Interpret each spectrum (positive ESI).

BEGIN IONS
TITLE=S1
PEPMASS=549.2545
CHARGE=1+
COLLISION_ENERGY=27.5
59.0500 13 C3H7O+
69.0343 9 C4H5O+
81.0707 10 C6H9+
85.0290 17 C4H5O2+
91.0549 8 C7H7+
93.0704 23 C7H9+
95.0860 11 C7H11+
105.0703 20 C8H9+
107.0859 38 C8H11+
119.0858 11 C9H11+
127.0390 9 C6H7O3+
145.0494 8 C6H9O4+
147.1167 13 C11H15+
151.1119 67 C10H15O+
161.1324 11 C12H17+
189.1272 14 C13H17O+
207.1380 85 C13H19O2+
225.1486 100 C13H21O3+
END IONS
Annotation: Ion C25H41O13+, likely [M+H]+ of C25H40O13; structure open. Confidence 0.91.

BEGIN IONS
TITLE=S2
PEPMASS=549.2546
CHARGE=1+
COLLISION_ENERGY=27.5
69.0343 18 C4H5O+
71.0499 15 C4H7O+
81.0342 18 C5H5O+
85.0291 72 C4H5O2+
97.0289 29 C5H5O2+
99.0445 45 C5H7O2+
103.0394 84 C4H7O3+
105.0702 18 C8H9+
107.0860 18 C8H11+
109.0287 19 C6H5O2+
127.0391 100 C6H7O3+
137.0961 16 C9H13O+
145.0496 71 C6H9O4+
151.1117 23 C10H15O+
163.0602 47 C6H11O5+
189.1274 17 C13H17O+
207.1381 38 C13H19O2+
225.1486 90 C13H21O3+
END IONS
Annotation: The ion is C25H41O13+. Confidence 1.00.

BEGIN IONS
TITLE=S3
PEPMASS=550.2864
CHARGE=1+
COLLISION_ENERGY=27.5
69.0343 11 C4H5O+
70.0658 4
81.0342 12 C5H5O+
85.0291 70 C4H5O2+
97.0289 21 C5H5O2+
97.0654 7 C6H9O+
99.0446 40 C5H7O2+
103.0394 100 C4H7O3+
109.0288 15 C6H5O2+
127.0391 98 C6H7O3+
145.0496 63 C6H9O4+
163.0602 67 C6H11O5+
187.0602 5 C8H11O5+
205.0710 5 C8H13O6+
227.1639 6 C13H23O3+
271.0809 9 C12H15O7+
289.0919 9 C12H17O8+
307.1023 21 C12H19O9+
END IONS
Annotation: Ion C25H44NO12+, likely [M+NH4]+ of C25H40O12; structure open. Confidence 0.99.

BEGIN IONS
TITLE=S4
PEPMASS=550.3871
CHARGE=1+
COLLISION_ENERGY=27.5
60.0816 17 C3H10N+
71.0738 7
86.0971 52 C5H12N+
98.9845 5 H4O4P+
104.1074 96 C5H14NO+
125.0000 27 C2H6O4P+
184.0734 100 C5H15NO4P+
532.3773 9 C28H55NO6P+ loss of H2O
550.3866 35 C28H57NO7P+ (precursor)
END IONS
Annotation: Level 3: LPC 20:1 | C28H56NO7P | [M+H]+.

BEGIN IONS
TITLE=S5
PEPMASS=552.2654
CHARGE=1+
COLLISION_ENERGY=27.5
69.0343 46 C4H5O+
85.0290 32 C4H5O2+
87.0446 31 C4H7O2+
93.0705 17 C7H9+
97.0289 56 C5H5O2+
115.0393 59 C5H7O3+
121.0651 20 C8H9O+
121.1014 15 C9H13+
133.0496 36 C5H9O4+
159.1170 23 C12H15+
177.1274 45 C12H17O+
187.1115 18 C13H15O+
193.1225 15 C12H17O2+
205.1224 54 C13H17O2+
223.1328 72 C13H19O3+
241.1432 100 C13H21O4+
259.1539 45 C13H23O5+
337.1647 15
END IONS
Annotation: Ion C24H42NO13+, likely [M+NH4]+ of C24H38O13; structure open. Confidence 0.95.
Ranked candidates for C24H38O13 [M+NH4]+: CC(=O)C=CC12OC(CC1(C)OC1OC(COC3OCC(O)(CO)C3O)C(O)C(O)C1O)C(O)C2(C)C 0.07; CC(=O)C=CC12OC1(C)C(O)C(OC1OC(COC3OCC(O)(CO)C3O)C(O)C(O)C1O)CC2(C)C (in silico) 0.03; other 0.90

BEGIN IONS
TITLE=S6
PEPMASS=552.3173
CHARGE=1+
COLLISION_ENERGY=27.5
69.0343 6 C4H5O+
69.0708 4 C5H9+
85.0291 8 C4H5O2+
94.0656 3 C6H8N+
96.0813 8 C6H10N+
97.0290 3 C5H5O2+
108.0812 5 C7H10N+
109.0890 3
122.0967 6 C8H12N+
123.0443 12 C7H7O2+
206.1904 5 C14H24N+
314.2114 6 C20H28NO2+
328.2272 8 C21H30NO2+
330.2427 69 C21H32NO2+
348.2534 3 C21H34NO3+
390.2640 31 C23H36NO4+
552.3170 100 C29H46NO9+ (precursor)
END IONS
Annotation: Ion C29H46NO9+, likely [M+H]+ of C29H45NO9; structure open. Confidence 0.93.

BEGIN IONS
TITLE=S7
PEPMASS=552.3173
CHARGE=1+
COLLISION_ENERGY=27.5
69.0343 6 C4H5O+
69.0706 4 C5H9+
85.0290 8 C4H5O2+
94.0656 3 C6H8N+
96.0812 8 C6H10N+
97.0289 3 C5H5O2+
108.0811 5 C7H10N+
122.0966 6 C8H12N+
123.0442 10 C7H7O2+
206.1902 4 C14H24N+
314.2113 7 C20H28NO2+
328.2269 8 C21H30NO2+
330.2424 67 C21H32NO2+
390.2636 31 C23H36NO4+
552.3165 100 C29H46NO9+ (precursor)
END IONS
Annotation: Ion C29H46NO9+, likely [M+H]+ of C29H45NO9; structure open. Confidence 0.93.

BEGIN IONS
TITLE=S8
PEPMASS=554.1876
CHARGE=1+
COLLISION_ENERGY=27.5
70.0659 23
72.0816 15
85.0291 35 C4H5O2+
113.0236 53 C5H5O3+
123.0443 12 C7H7O2+
167.0703 13 C9H11O3+
205.0648 14 C15H9O+
223.0756 18 C15H11O2+
233.0602 17 C16H9O2+
251.0704 46 C16H11O3+
269.0810 39 C16H13O4+
279.0652 78 C17H11O4+
297.0757 86 C17H13O5+
307.0600 25
325.0705 73
357.0969 100 C19H17O7+
518.3329 11
536.3461 17
END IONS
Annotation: The ion is C25H32NO13+. Confidence 1.00.

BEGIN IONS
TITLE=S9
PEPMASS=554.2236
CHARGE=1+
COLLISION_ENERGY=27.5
85.0291 6 C4H5O2+
91.0548 5 C7H7+
105.0705 5 C8H9+
107.0494 5 C7H7O+
119.0494 5 C8H7O+
145.0645 7 C10H9O+
147.0440 16 C9H7O2+
161.0598 15 C10H9O2+
167.0704 100 C9H11O3+
173.0596 15 C11H9O2+
179.0706 6 C10H11O3+
185.0600 6 C12H9O2+
191.0704 8 C11H11O3+
193.0869 6 C11H13O3+
327.1225 24 C19H19O5+
339.1229 10
345.1321 9
357.1325 9 C20H21O6+
END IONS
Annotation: Ion C26H36NO12+, likely [M+NH4]+ of C26H32O12; structure open. Confidence 0.96.

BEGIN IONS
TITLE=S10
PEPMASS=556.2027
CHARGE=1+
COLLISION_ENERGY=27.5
85.0291 16 C4H5O2+
103.0546 27 C8H7+
119.0494 22 C8H7O+
128.1070 25
131.0492 100 C9H7O+
133.0287 21 C8H5O2+
137.0597 90 C8H9O2+
147.0438 27 C9H7O2+
149.0594 19 C9H9O2+
150.0676 35 C9H10O2+•
161.0597 27 C10H9O2+
162.0674 36 C10H10O2+•
163.0390 26 C9H7O3+
163.0755 62 C10H11O2+
187.0388 30 C11H7O3+
311.0909 43
329.1012 18
341.1028 26
END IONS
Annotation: The ion is C25H34NO13+. Confidence 0.99.

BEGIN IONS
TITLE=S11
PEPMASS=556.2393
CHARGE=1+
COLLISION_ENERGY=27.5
85.0291 17 C4H5O2+
91.0549 33 C7H7+
103.0546 36 C8H7+
105.0704 13 C8H9+
119.0494 46 C8H7O+
131.0492 67 C9H7O+
133.0649 15 C9H9O+
137.0598 100 C8H9O2+
144.1021 17
147.0444 18 C9H7O2+
151.0755 26 C9H11O2+
161.0600 28 C10H9O2+
163.0752 80 C10H11O2+
175.0758 32 C11H11O2+
179.0700 26 C10H11O3+
209.0817 11 C11H13O4+
309.1110 23
311.1283 21
END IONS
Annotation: The ion is C26H38NO12+. Confidence 1.00.

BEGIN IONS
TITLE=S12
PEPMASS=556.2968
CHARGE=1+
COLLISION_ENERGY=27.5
59.0500 21 C3H7O+
69.0342 12 C4H5O+
69.0707 11 C5H9+
81.0342 14 C5H5O+
85.0291 67 C4H5O2+
97.0289 30 C5H5O2+
99.0446 39 C5H7O2+
103.0394 85 C4H7O3+
109.0288 15 C6H5O2+
111.1172 13 C8H15+
127.0392 100 C6H7O3+
127.1119 19 C8H15O+
129.1275 24 C8H17O+
145.0496 69 C6H9O4+
163.0602 68 C6H11O5+
271.0818 12 C12H15O7+
289.0918 10 C12H17O8+
307.1023 21 C12H19O9+
END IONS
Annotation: Ion C24H46NO13+, likely [M+NH4]+ of C24H42O13; structure open. Class: Saccharolipids. Confidence 0.93.

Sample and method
Species named by the depositors: Pinellia ternata
Acquired on: Q Exactive
Project: Reference metabolome of Pinellia ternata, several tissues, redundant spectra removed
